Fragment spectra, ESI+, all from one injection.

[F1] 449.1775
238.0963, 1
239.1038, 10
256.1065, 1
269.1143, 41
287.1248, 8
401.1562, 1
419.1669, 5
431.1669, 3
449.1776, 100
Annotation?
C21H30NaO9+; most likely C21H30O9 as [M+Na]+. No structure assigned. It comes off at 187 s.
Peaks:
239.1038 = C14H16NaO2+
269.1143 = C15H18NaO3+
287.1248 = C15H20NaO4+
419.1669 = C20H28NaO8+ loss of CH2O
431.1669 = C21H28NaO8+ loss of H2O
449.1776 = C21H30NaO9+ precursor

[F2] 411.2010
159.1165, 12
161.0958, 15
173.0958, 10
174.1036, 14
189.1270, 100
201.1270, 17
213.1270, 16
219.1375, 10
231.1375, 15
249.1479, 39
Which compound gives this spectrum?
C21H31O8+; most likely C21H30O8 as [M+H]+. No structure assigned. It comes off at 188 s.
Peaks:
159.1165 = C12H15+
161.0958 = C11H13O+
173.0958 = C12H13O+
174.1036 = C12H14O+•
189.1270 = C13H17O+
201.1270 = C14H17O+
213.1270 = C15H17O+
219.1375 = C14H19O2+
231.1375 = C15H19O2+
249.1479 = C15H21O3+

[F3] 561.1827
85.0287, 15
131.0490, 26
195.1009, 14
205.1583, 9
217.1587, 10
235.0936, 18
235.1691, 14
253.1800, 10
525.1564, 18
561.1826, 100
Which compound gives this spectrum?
Formula C24H23F3N8O5 ([M+H]+), rings plus double bonds: 16. No structure assigned. It comes off at 186 s.
Peaks:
85.0287 = C4H5O2+
131.0490 = C9H7O+
217.1587 = C15H21O+
525.1564 = C24H21F2N7O5+•
561.1826 = C24H24F3N8O5+ precursor

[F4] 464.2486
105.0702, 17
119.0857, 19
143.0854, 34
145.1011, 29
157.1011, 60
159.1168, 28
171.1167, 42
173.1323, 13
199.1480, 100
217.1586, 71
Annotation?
C21H38NO10+; most likely C21H34O10 as [M+NH4]+. No structure assigned. It comes off at 202 s.
Peaks:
105.0702 = C8H9+
119.0857 = C9H11+
143.0854 = C11H11+
145.1011 = C11H13+
157.1011 = C12H13+
159.1168 = C12H15+
171.1167 = C13H15+
173.1323 = C13H17+
199.1480 = C15H19+
217.1586 = C15H21O+

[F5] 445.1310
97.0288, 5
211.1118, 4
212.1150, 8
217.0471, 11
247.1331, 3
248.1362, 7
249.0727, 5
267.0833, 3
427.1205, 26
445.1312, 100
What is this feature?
C17H26NaO12+; most likely C17H26O12 as [M+Na]+. No structure assigned. It comes off at 167 s.
Peaks:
97.0288 = C5H5O2+
211.1118 = C15H15O+
217.0471 = C10H10NaO4+
247.1331 = C15H19O3+
249.0727 = C11H14NaO5+
267.0833 = C11H16NaO6+
427.1205 = C17H24NaO11+ loss of H2O
445.1312 = C17H26NaO12+ precursor

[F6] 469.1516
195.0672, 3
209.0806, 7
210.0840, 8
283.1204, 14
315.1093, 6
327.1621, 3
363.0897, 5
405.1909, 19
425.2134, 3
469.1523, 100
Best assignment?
No confident match or formula. It comes off at 166 s.

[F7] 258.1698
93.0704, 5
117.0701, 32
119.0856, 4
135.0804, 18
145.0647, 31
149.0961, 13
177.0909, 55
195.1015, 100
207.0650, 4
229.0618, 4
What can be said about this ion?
C13H24NO4+; most likely C13H20O4 as [M+NH4]+. No structure assigned. It comes off at 209 s.
Peaks:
93.0704 = C7H9+
117.0701 = C9H9+
119.0856 = C9H11+
135.0804 = C9H11O+
145.0647 = C10H9O+
149.0961 = C10H13O+
177.0909 = C11H13O2+ loss of C2H11NO2
195.1015 = C11H15O3+ loss of C2H9NO

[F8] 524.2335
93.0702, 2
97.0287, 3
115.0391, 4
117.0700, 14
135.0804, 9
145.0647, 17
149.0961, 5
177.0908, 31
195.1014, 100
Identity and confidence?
C22H38NO13+; most likely C22H34O13 as [M+NH4]+. No structure assigned. It comes off at 187 s.
Peaks:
117.0700 = C9H9+
135.0804 = C9H11O+
145.0647 = C10H9O+
149.0961 = C10H13O+
177.0908 = C11H13O2+
195.1014 = C11H15O3+

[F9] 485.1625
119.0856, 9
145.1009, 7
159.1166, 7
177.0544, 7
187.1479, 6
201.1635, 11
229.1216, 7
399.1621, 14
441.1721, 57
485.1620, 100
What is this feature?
C20H30NaO12+; most likely C20H30O12 as [M+Na]+. No structure assigned. It comes off at 204 s.
Peaks:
119.0856 = C9H11+
145.1009 = C11H13+
159.1166 = C12H15+
177.0544 = C10H9O3+
187.1479 = C14H19+
201.1635 = C15H21+
229.1216 = C15H17O2+
399.1621 = C17H28NaO9+ loss of C3H2O3
441.1721 = C19H30NaO10+ loss of CO2
485.1620 = C20H30NaO12+ precursor

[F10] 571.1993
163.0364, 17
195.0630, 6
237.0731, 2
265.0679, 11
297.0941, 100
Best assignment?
Composition C24H36NaO14+; not identified further. It comes off at 163 s.
Peaks:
163.0364 = C7H8NaO3+
195.0630 = C8H12NaO4+
265.0679 = C11H14NaO6+
297.0941 = C12H18NaO7+

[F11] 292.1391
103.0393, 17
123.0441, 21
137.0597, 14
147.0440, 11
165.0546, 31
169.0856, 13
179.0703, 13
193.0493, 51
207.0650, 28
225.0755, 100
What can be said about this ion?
C12H22NO7+; most likely C12H18O7 as [M+NH4]+. No structure assigned. It comes off at 163 s.
Peaks:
103.0393 = C4H7O3+
123.0441 = C7H7O2+
137.0597 = C8H9O2+
147.0440 = C9H7O2+
165.0546 = C9H9O3+
169.0856 = C9H13O3+
179.0703 = C10H11O3+
193.0493 = C10H9O4+ loss of C2H13NO3
207.0650 = C11H11O4+ loss of CH11NO3
225.0755 = C11H13O5+ loss of CH9NO2
Ranked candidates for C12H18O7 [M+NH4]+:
COC(=O)C1C(OC)OC(O)C2C(C)OC(=O)CC12: 10%
something else: 90%

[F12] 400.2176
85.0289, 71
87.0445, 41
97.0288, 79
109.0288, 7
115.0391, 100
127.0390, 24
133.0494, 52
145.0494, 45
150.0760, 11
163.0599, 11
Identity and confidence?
C16H34NO10+; most likely C16H30O10 as [M+NH4]+. No structure assigned. It comes off at 182 s.
Peaks:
85.0289 = C4H5O2+
87.0445 = C4H7O2+
97.0288 = C5H5O2+
109.0288 = C6H5O2+
115.0391 = C5H7O3+
127.0390 = C6H7O3+
133.0494 = C5H9O4+
145.0494 = C6H9O4+
150.0760 = C5H12NO4+
163.0599 = C6H11O5+
Ranked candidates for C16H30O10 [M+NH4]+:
CC(C)CCOC1OC(COC2OCC(O)C(O)C2O)C(O)C(O)C1O: 13%
CCCCCOC1OC(COC2OCC(O)C(O)C2O)C(O)C(O)C1O (in silico): 7%
something else: 80%

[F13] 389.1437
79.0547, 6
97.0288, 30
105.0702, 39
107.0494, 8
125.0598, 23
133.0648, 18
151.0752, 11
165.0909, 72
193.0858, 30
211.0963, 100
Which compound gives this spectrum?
C17H25O10+; most likely C17H24O10 as [M+H]+. No structure assigned. It comes off at 201 s.
Peaks:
79.0547 = C6H7+
97.0288 = C5H5O2+
105.0702 = C8H9+
107.0494 = C7H7O+
125.0598 = C7H9O2+
133.0648 = C9H9O+
151.0752 = C9H11O2+
165.0909 = C10H13O2+
193.0858 = C11H13O3+
211.0963 = C11H15O4+

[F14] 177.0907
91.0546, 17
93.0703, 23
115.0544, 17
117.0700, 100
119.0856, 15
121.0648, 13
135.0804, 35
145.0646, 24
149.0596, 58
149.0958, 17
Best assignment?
Composition C11H13O2+; not identified further. It comes off at 208 s.
Peaks:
91.0546 = C7H7+ loss of C4H6O2
93.0703 = C7H9+ loss of C4H4O2
115.0544 = C9H7+ loss of C2H6O2
117.0700 = C9H9+ loss of C2H4O2
119.0856 = C9H11+ loss of C2H2O2
121.0648 = C8H9O+ loss of C3H4O
135.0804 = C9H11O+ loss of C2H2O
145.0646 = C10H9O+ loss of CH4O
149.0596 = C9H9O2+ loss of C2H4
149.0958 = C10H13O+ loss of CO

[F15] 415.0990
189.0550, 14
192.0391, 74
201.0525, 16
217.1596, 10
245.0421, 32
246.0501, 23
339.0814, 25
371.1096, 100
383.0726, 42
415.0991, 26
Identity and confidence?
C19H20NaO9+; most likely C19H20O9 as [M+Na]+. No structure assigned. It comes off at 204 s.
Peaks:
189.0550 = C11H9O3+
192.0391 = C8H9NaO4+•
201.0525 = C10H10NaO3+
245.0421 = C11H10NaO5+
246.0501 = C11H11NaO5+•
371.1096 = C18H20NaO7+ loss of CO2
415.0991 = C19H20NaO9+ precursor

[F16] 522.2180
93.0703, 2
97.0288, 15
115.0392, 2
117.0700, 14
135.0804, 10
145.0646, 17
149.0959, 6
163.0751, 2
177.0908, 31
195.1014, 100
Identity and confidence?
C22H36NO13+; most likely C22H32O13 as [M+NH4]+. No structure assigned. It comes off at 193 s.
Peaks:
97.0288 = C5H5O2+
117.0700 = C9H9+
135.0804 = C9H11O+
145.0646 = C10H9O+
149.0959 = C10H13O+
177.0908 = C11H13O2+
195.1014 = C11H15O3+

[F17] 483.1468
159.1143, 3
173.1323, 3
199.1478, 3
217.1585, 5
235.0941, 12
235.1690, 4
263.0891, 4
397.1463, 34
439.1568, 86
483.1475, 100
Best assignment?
C20H28NaO12+; most likely C20H28O12 as [M+Na]+. No structure assigned. It comes off at 205 s.
Peaks:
217.1585 = C15H21O+
235.0941 = C11H16NaO4+
235.1690 = C15H23O2+
263.0891 = C12H16NaO5+
397.1463 = C17H26NaO9+ loss of C3H2O3
439.1568 = C19H28NaO10+ loss of CO2
483.1475 = C20H28NaO12+ precursor

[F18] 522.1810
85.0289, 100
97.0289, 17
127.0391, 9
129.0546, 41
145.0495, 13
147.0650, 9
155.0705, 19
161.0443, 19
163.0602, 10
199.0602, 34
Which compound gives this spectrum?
C21H32NO14+; most likely C21H28O14 as [M+NH4]+. No structure assigned. Likely class: Tannins. It comes off at 163 s.
Peaks:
85.0289 = C4H5O2+
97.0289 = C5H5O2+
127.0391 = C6H7O3+
129.0546 = C6H9O3+
145.0495 = C6H9O4+
147.0650 = C6H11O4+
155.0705 = C8H11O3+
161.0443 = C6H9O5+
163.0602 = C6H11O5+
199.0602 = C9H11O5+

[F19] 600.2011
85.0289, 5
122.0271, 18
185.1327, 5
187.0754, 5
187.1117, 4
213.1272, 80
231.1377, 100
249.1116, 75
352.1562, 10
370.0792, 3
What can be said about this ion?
No annotation. It comes off at 189 s.

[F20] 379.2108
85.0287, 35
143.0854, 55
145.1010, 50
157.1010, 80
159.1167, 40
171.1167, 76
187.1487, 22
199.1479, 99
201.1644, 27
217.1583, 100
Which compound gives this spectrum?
Composition C21H31O6+; not identified further. It comes off at 207 s.
Peaks:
85.0287 = C4H5O2+
143.0854 = C11H11+
145.1010 = C11H13+
157.1010 = C12H13+
159.1167 = C12H15+
171.1167 = C13H15+
187.1487 = C14H19+
199.1479 = C15H19+
201.1644 = C15H21+
217.1583 = C15H21O+

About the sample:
Organism: Stachytarpheta cayennensis
Mass spectrometer: Q Exactive
Method: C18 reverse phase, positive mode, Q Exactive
Latitude and longitude as deposited: 21.62 N, 158.02 W
Material: plant
Extract: methanol-water (4:1)
Title: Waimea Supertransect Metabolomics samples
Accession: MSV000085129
